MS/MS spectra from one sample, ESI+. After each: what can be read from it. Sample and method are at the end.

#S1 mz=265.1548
<10%:
72.082 [C4H10N+ valine immonium] 103.055 [C8H7+ (C6H14N2O3 lost)]
>70%:
120.081 [C8H10N+ phenylalanine immonium]
Call: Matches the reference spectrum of Phenylalanylvaline. Formula C14H20N2O3, ion [M+H]+, structure CC(C)C(NC(=O)C(N)Cc1ccccc1)C(=O)O. Class: Organic acids and derivatives / Carboxylic acids and derivatives. Energy setting: 27.5.

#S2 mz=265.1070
<10%:
67.055 [C5H7+ (C9H10O5 lost)] 93.071 [C7H9+ (C7H8O5 lost)] 95.050 [C6H7O+ (C8H10O4 lost)] 95.086 [C7H11+ (C7H6O5 lost)] 107.049 [C7H7O+ (C7H10O4 lost)] 119.086 [C9H11+ (C5H6O5 lost)] 129.070 [C10H9+ (C4H8O5 lost)] 133.065 [C9H9O+ (C5H8O4 lost)] 133.101 [C10H13+ (C4H4O5 lost)] 145.065 [C10H9O+ (C4H8O4 lost)] 163.039 [C9H7O3+ (C5H10O2 lost)] 165.055 [C9H9O3+ (C5H8O2 lost)] 233.081 [C13H13O4+ (CH4O lost)] 265.105 [C14H17O5+ (precursor)]
10-30%:
55.055 [C4H7+] 79.055 [C6H7+ (C8H10O5 lost)] 81.071 [C6H9+ (C8H8O5 lost)] 105.070 [C8H9+ (C6H8O5 lost)] 121.065 [C8H9O+ (C6H8O4 lost)] 122.071 135.044 [C8H7O2+ (C6H10O3 lost)] 159.081 [C11H11O+ (C3H6O4 lost)] 161.096 [C11H13O+ (C3H4O4 lost)] 177.091 [C11H13O2+ (C3H4O3 lost)] 187.075 [C12H11O2+ (C2H6O3 lost)] 191.106 [C12H15O2+ (C2H2O3 lost)] 205.050 [C11H9O4+ (C3H8O lost)] 205.086 [C12H13O3+ (C2H4O2 lost)] 237.112 [C13H17O4+ (CO lost)]
30-70%:
91.055 [C7H7+ (C7H10O5 lost)] 119.049 [C8H7O+ (C6H10O4 lost)] 131.086 [C10H11+ (C4H6O5 lost)] 149.060 [C9H9O2+ (C5H8O3 lost)] 177.055 [C10H9O3+ (C4H8O2 lost)] 195.065 [C10H11O4+ (C4H6O lost)]
>70%:
219.102 [C13H15O3+ (CH2O2 lost)]
Call: Composition C14H17O5+; not identified further. Estimated probability 1.00. Energy setting: 27.5.

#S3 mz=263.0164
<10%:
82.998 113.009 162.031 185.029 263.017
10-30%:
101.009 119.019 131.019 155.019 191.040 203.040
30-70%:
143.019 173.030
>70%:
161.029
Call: Unassigned. Energy setting: 27.5.

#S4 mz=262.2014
<10%:
55.055 57.034 [C3H5O+] 58.066 [C3H8N+] 67.055 [C5H7+ (C8H21NO4 lost)] 69.071 70.066 [C4H8N+ (C9H20O4 lost)] 79.055 [C6H7+ (C7H21NO4 lost)] 81.071 [C6H9+ (C7H19NO4 lost)] 84.081 [C5H10N+ (C8H18O4 lost)] 85.089 86.097 [C5H12N+ (C8H16O4 lost)] 93.070 [C7H9+ (C6H19NO4 lost)] 95.086 [C7H11+ (C6H17NO4 lost)] 98.097 [C6H12N+ (C7H16O4 lost)] 107.086 [C8H11+ (C5H17NO4 lost)] 112.112 119.086 [C9H11+ (C4H17NO4 lost)] 121.101 [C9H13+ (C4H15NO4 lost)] 135.117 [C10H15+ (C3H13NO4 lost)] 145.102 [C11H13+ (C2H15NO4 lost)] 163.112 [C11H15O+ (C2H13NO3 lost)] 181.123 245.194
10-30%:
72.082 [C4H10N+ (C9H18O4 lost)] 226.180 [C13H24NO2+ (2 H2O lost)]
30-70%:
244.191 [C13H26NO3+ (H2O lost)]
>70%:
262.201 [C13H28NO4+ (precursor)]
Call: C13H28NO4+; most likely C13H27NO4 as [M+H]+. No structure assigned. Estimated probability 0.94. Energy setting: 27.5.

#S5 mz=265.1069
<10%:
57.034 [C3H5O+] 69.034 [C4H5O+ (C10H12O4 lost)] 79.055 [C6H7+ (C8H10O5 lost)] 81.034 [C5H5O+ (C9H12O4 lost)] 81.045 81.070 [C6H9+ (C8H8O5 lost)] 93.070 [C7H9+ (C7H8O5 lost)] 95.050 [C6H7O+ (C8H10O4 lost)] 103.055 [C8H7+ (C6H10O5 lost)] 105.070 [C8H9+ (C6H8O5 lost)] 119.085 [C9H11+ (C5H6O5 lost)] 129.071 [C10H9+ (C4H8O5 lost)] 144.057 147.081 [C10H11O+ (C4H6O4 lost)] 159.081 [C11H11O+ (C3H6O4 lost)] 175.075 [C11H11O2+ (C3H6O3 lost)] 187.075 [C12H11O2+ (C2H6O3 lost)] 235.097 [C13H15O4+ (CH2O lost)] 247.097 [C14H15O4+ (H2O lost)]
10-30%:
72.082 85.029 [C4H5O2+ (C10H12O3 lost)] 91.055 [C7H7+ (C7H10O5 lost)] 120.081 144.048 155.061 156.057 [C11H8O+•] 163.039 [C9H7O3+ (C5H10O2 lost)] 203.069
30-70%:
115.054 [C9H7+ (C5H10O5 lost)] 117.070 [C9H9+ (C5H8O5 lost)] 122.072 190.062 [C11H10O3+•] 205.086 [C12H13O3+ (C2H4O2 lost)] 217.086 [C13H13O3+ (CH4O2 lost)]
>70%:
145.065 [C10H9O+ (C4H8O4 lost)] 173.060 [C11H9O2+ (C3H8O3 lost)]
Call: Precursor ion composition C14H17O5+; no structure assigned. Energy setting: 27.5.

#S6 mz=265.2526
<10%:
53.039 [C4H5+] 57.034 71.050 [C4H7O+ (C14H26 lost)] 71.086 [C5H11+ (C13H22O lost)] 85.065 [C5H9O+ (C13H24 lost)] 85.102 [C6H13+ (C12H20O lost)] 91.055 [C7H7+ (C11H26O lost)] 122.072 125.096 [C8H13O+ (C10H20 lost)] 125.133 137.132 [C10H17+ (C8H16O lost)] 144.048 151.148 [C11H19+ (C7H14O lost)] 163.148 [C12H19+ (C6H14O lost)] 165.164 [C12H21+ (C6H12O lost)]
10-30%:
57.071 [C4H9+] 97.065 [C6H9O+ (C12H24 lost)] 107.086 [C8H11+ (C10H22O lost)] 111.081 [C7H11O+ (C11H22 lost)] 111.117 [C8H15+ (C10H18O lost)] 123.117 [C9H15+ (C9H18O lost)] 149.133 [C11H17+ (C7H16O lost)]
30-70%:
55.055 [C4H7+] 67.055 [C5H7+ (C13H26O lost)] 79.055 [C6H7+ (C12H26O lost)] 83.086 [C6H11+ (C12H22O lost)] 93.070 [C7H9+ (C11H24O lost)] 95.086 [C7H11+ (C11H22O lost)] 97.102 [C7H13+ (C11H20O lost)] 109.102 [C8H13+ (C10H20O lost)] 121.102 [C9H13+ (C9H20O lost)] 135.117 [C10H15+ (C8H18O lost)] 247.242 [C18H31+ (H2O lost)]
>70%:
69.071 [C5H9+ (C13H24O lost)] 81.071 [C6H9+ (C12H24O lost)] 265.253 [C18H33O+ (precursor)]
Call: C18H33O+; most likely C18H34O2 as [M+H-H2O]+. No structure assigned. Estimated probability 0.93. Energy setting: 27.5.

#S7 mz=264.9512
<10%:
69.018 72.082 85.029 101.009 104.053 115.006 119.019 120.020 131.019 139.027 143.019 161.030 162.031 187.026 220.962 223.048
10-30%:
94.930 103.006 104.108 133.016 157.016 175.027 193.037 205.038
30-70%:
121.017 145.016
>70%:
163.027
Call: No annotation. Energy setting: 27.5.

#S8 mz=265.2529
<10%:
57.034 [C3H5O+] 85.102 [C6H13+ (C12H20O lost)] 91.055 [C7H7+ (C11H26O lost)] 99.081 [C6H11O+ (C12H22 lost)] 125.096 [C8H13O+ (C10H20 lost)] 137.133 [C10H17+ (C8H16O lost)] 139.112 [C9H15O+ (C9H18 lost)] 144.048 151.148 [C11H19+ (C7H14O lost)] 163.148 [C12H19+ (C6H14O lost)] 165.164 [C12H21+ (C6H12O lost)] 177.164 [C13H21+ (C5H12O lost)] 191.180 [C14H23+ (C4H10O lost)]
10-30%:
57.071 [C4H9+] 71.086 [C5H11+ (C13H22O lost)] 97.065 [C6H9O+ (C12H24 lost)] 107.086 [C8H11+ (C10H22O lost)] 111.081 [C7H11O+ (C11H22 lost)] 111.117 [C8H15+ (C10H18O lost)] 122.072 123.117 [C9H15+ (C9H18O lost)] 149.133 [C11H17+ (C7H16O lost)]
30-70%:
55.055 [C4H7+] 67.055 [C5H7+ (C13H26O lost)] 79.055 [C6H7+ (C12H26O lost)] 81.071 [C6H9+ (C12H24O lost)] 83.086 [C6H11+ (C12H22O lost)] 93.071 [C7H9+ (C11H24O lost)] 95.086 [C7H11+ (C11H22O lost)] 97.102 [C7H13+ (C11H20O lost)] 109.102 [C8H13+ (C10H20O lost)] 121.102 [C9H13+ (C9H20O lost)] 135.117 [C10H15+ (C8H18O lost)] 247.242 [C18H31+ (H2O lost)]
>70%:
69.071 [C5H9+ (C13H24O lost)] 265.253 [C18H33O+ (precursor)]
Call: C18H33O+; most likely C18H34O2 as [M+H-H2O]+. No structure assigned. Class: Fatty Acyls. Estimated probability 0.93. Energy setting: 27.5.

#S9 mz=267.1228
<10%:
53.039 [C4H5+] 55.055 [C4H7+] 95.086 [C7H11+ (C7H8O5 lost)] 109.065 [C7H9O+ (C7H10O4 lost)] 121.065 [C8H9O+ (C6H10O4 lost)] 125.060 [C7H9O2+ (C7H10O3 lost)] 137.059 [C8H9O2+ (C6H10O3 lost)]
10-30%:
67.055 [C5H7+] 69.071 [C5H9+ (C9H10O5 lost)] 81.071 [C6H9+ (C8H10O5 lost)] 93.034 [C6H5O+ (C8H14O4 lost)] 93.070 [C7H9+ (C7H10O5 lost)] 95.049 [C6H7O+ (C8H12O4 lost)] 107.086 [C8H11+ (C6H8O5 lost)] 119.049 [C8H7O+ (C6H12O4 lost)] 119.086 [C9H11+ (C5H8O5 lost)] 128.062 [C10H8+•] 135.044 [C8H7O2+ (C6H12O3 lost)] 136.062 143.085 [C11H11+ (C3H8O5 lost)] 165.055 [C9H9O3+ (C5H10O2 lost)] 179.106 [C11H15O2+ (C3H4O3 lost)] 207.101 221.117 [C13H17O3+ (CH2O2 lost)]
30-70%:
65.039 [C5H5+] 79.055 [C6H7+ (C8H12O5 lost)] 91.055 [C7H7+ (C7H12O5 lost)] 105.070 [C8H9+ (C6H10O5 lost)] 137.023 [C7H5O3+ (C7H14O2 lost)] 155.034 [C7H7O4+ (C7H12O lost)] 161.096 [C11H13O+ (C3H6O4 lost)] 189.091 [C12H13O2+ (C2H6O3 lost)] 193.050 [C10H9O4+ (C4H10O lost)] 197.044 [C9H9O5+ (C5H10 lost)]
>70%:
133.101 [C10H13+ (C4H6O5 lost)] 165.018 [C8H5O4+ (C6H14O lost)]
Call: Composition C14H19O5+; not identified further. Estimated probability 0.99. Energy setting: 27.5.

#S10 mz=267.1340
<10%:
57.034 [C3H5O+] 58.066 [C3H8N+] 84.045 [C4H6NO+ (C9H13NO3 lost)] 221.129 [C12H17N2O2+ (CH2O2 lost)] 249.123 [C13H17N2O3+ (H2O lost)] 267.134 [C13H19N2O4+ (precursor)]
10-30%:
56.050 [C3H6N+]
30-70%:
120.081 [C8H10N+ phenylalanine immonium] 166.086 [C9H12NO2+ (*NC(Cc1ccccc1)C(=O)O)]
>70%:
74.061 [C3H8NO+ (C10H11NO3 lost)]
Call: C13H18N2O4, seen as [M+H]+. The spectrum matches H-Thr-Phe-OH, CC(O)C(N)C(=O)NC(Cc1ccccc1)C(=O)O (MSI level 2). Energy setting: 27.5.

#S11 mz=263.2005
10-30%:
55.055 [C4H7+] 67.055 [C5H7+ (C12H20O2 lost)] 69.071 [C5H9+ (C12H18O2 lost)] 69.093 79.055 [C6H7+ (C11H20O2 lost)] 91.055 [C7H7+ (C10H20O2 lost)] 97.065 [C6H9O+ (C11H18O lost)] 109.101 [C8H13+ (C9H14O2 lost)] 121.101 [C9H13+ (C8H14O2 lost)] 123.080 [C8H11O+ (C9H16O lost)] 129.070 [C10H9+ (C7H18O2 lost)] 137.096 [C9H13O+ (C8H14O lost)] 143.086 [C11H11+ (C6H16O2 lost)] 147.117 [C11H15+ (C6H12O2 lost)] 157.101 159.117 [C12H15+ (C5H12O2 lost)] 171.117 173.133 [C13H17+ (C4H10O2 lost)] 185.133 [C14H17+ (C3H10O2 lost)] 201.164 [C15H21+ (C2H6O2 lost)]
30-70%:
81.071 [C6H9+ (C11H18O2 lost)] 93.070 [C7H9+ (C10H18O2 lost)] 95.086 [C7H11+ (C10H16O2 lost)] 104.993 105.070 [C8H9+ (C9H18O2 lost)] 107.086 [C8H11+ (C9H16O2 lost)] 111.081 [C7H11O+ (C10H16O lost)] 119.086 [C9H11+ (C8H16O2 lost)] 131.086 [C10H11+ (C7H16O2 lost)] 133.101 [C10H13+ (C7H14O2 lost)] 145.101 [C11H13+ (C6H14O2 lost)] 205.159 [C14H21O+ (C3H6O lost)] 227.179 [C17H23+ (2 H2O lost)]
>70%:
187.148 [C14H19+ (C3H8O2 lost)] 245.190 [C17H25O+ (H2O lost)] 263.201 [C17H27O2+ (precursor)]
Call: Composition C17H27O2+; not identified further. Estimated probability 1.00. Energy setting: 27.5.

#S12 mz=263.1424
<10%:
74.061 [C3H8NO+ (C8H15NO2S lost)] 132.102 [C6H14NO2+ (C5H9NOS lost)] 215.139 [C10H19N2O3+ (CH4S lost)] 217.137 263.142 [C11H23N2O3S+ (precursor)]
10-30%:
86.097 [C5H12N+ (C6H11NO3S lost)]
30-70%:
61.011 [C2H5S+]
>70%:
56.050 [C3H6N+] 104.053 [C4H10NS+ (C7H13NO3 lost)]
Call: C11H23N2O3S+; most likely C11H22N2O3S as [M+H]+. No structure assigned. Class: Carboxylic acids and derivatives. Estimated probability 1.00. Energy setting: 27.5.
Candidates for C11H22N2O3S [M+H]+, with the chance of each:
- methionylisoleucine, CCC(C)C(NC(=O)C(N)CCSC)C(=O)O, p=0.42
- Met-Leu, CSCCC(N)C(=O)NC(CC(C)C)C(=O)O, p=0.17
- something else, p=0.41
